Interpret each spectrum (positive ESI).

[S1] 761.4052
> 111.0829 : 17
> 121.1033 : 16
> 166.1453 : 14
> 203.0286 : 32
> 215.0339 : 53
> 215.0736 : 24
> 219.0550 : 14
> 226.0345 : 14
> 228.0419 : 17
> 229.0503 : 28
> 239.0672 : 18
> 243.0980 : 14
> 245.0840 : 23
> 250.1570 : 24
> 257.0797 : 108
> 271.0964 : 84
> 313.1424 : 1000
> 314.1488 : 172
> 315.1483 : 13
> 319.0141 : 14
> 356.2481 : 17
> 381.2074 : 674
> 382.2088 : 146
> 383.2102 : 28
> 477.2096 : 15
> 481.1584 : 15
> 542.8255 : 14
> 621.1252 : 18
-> The ion is C48H57O8+. Likely class: Coumarins and derivatives. Retention 561 s.
Peak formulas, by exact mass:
  381.2074 C24H29O4+
  313.1424 C19H21O4+
  271.0964 C16H15O4+
  257.0797 C15H13O4+
  215.0339 C12H7O4+

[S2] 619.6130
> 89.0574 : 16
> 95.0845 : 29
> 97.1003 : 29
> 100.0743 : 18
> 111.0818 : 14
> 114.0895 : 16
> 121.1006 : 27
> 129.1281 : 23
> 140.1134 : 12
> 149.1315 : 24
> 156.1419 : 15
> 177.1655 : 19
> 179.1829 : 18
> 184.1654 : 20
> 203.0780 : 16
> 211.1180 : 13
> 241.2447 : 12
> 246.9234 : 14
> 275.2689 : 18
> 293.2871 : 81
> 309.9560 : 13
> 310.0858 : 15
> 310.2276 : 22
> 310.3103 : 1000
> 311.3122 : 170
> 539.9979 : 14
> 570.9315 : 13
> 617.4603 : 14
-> The ion is C40H79N2O2+. Retention 634 s.
Peak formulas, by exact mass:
  310.3103 C20H40NO+

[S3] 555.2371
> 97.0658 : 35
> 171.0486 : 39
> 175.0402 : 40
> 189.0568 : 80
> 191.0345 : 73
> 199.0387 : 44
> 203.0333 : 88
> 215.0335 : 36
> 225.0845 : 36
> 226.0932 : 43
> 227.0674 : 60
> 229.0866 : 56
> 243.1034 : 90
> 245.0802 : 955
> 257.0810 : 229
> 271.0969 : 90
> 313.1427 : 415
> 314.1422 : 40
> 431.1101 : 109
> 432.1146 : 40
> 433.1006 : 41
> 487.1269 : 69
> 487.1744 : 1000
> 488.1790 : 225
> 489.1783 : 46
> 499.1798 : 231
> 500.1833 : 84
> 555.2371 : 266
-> Ion C34H35O7+, likely [M+H]+ of C34H34O7; structure open. Retention 573 s.
Peak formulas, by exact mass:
  555.2371 precursor
  487.1744 C29H27O7+
  431.1101 C25H19O7+
  313.1427 C19H21O4+
  271.0969 C16H15O4+
  257.0810 C15H13O4+
  245.0802 C14H13O4+
  243.1034 C15H15O3+
  229.0866 C14H13O3+
  203.0333 C11H7O4+
  199.0387 C12H7O3+
  191.0345 C10H7O4+
  175.0402 C10H7O3+

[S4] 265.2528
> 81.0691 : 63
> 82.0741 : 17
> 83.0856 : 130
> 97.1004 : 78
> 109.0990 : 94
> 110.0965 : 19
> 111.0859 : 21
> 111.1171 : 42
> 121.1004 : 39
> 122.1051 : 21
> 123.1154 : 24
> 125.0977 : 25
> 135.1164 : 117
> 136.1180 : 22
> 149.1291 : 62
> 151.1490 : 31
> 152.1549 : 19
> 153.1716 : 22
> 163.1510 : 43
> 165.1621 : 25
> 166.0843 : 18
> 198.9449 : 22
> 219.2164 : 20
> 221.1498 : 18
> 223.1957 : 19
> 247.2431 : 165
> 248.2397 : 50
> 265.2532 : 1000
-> The ion is C18H33O+. Retention 564 s.
Peak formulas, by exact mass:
  265.2532 precursor
  247.2431 C18H31+
  165.1621 C12H21+
  151.1490 C11H19+
  135.1164 C10H15+
  123.1154 C9H15+
  121.1004 C9H13+
  111.1171 C8H15+
  97.1004 C7H13+
  83.0856 C6H11+
  81.0691 C6H9+

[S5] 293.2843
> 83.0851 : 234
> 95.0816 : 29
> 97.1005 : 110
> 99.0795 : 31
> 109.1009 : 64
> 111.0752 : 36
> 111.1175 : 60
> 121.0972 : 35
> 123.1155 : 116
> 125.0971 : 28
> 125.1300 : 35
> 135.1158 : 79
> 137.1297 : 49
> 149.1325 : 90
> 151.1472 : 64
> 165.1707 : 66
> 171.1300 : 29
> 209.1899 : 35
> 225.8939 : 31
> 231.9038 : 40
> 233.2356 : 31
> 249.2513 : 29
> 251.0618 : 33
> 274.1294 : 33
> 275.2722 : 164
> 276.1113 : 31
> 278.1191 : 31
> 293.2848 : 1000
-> The ion is C20H37O+. Retention 626 s.
Peak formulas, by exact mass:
  293.2848 precursor
  275.2722 C20H35+
  209.1899 C14H25O+
  151.1472 C11H19+
  149.1325 C11H17+
  135.1158 C10H15+
  125.0971 C8H13O+
  123.1155 C9H15+
  111.1175 C8H15+
  109.1009 C8H13+
  99.0795 C6H11O+
  97.1005 C7H13+
  83.0851 C6H11+

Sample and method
Organism: Citrus sinensis
Mass spectrometer: maXis 4G
Preparation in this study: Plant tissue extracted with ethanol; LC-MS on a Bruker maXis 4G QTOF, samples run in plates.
Hlb disease rating: 3
Health: Sick
Genotype: rootstock: 897 (Cleo x Flying Dragon Trifoliate)
Strain: Ruby Red
Material: Roots
Title: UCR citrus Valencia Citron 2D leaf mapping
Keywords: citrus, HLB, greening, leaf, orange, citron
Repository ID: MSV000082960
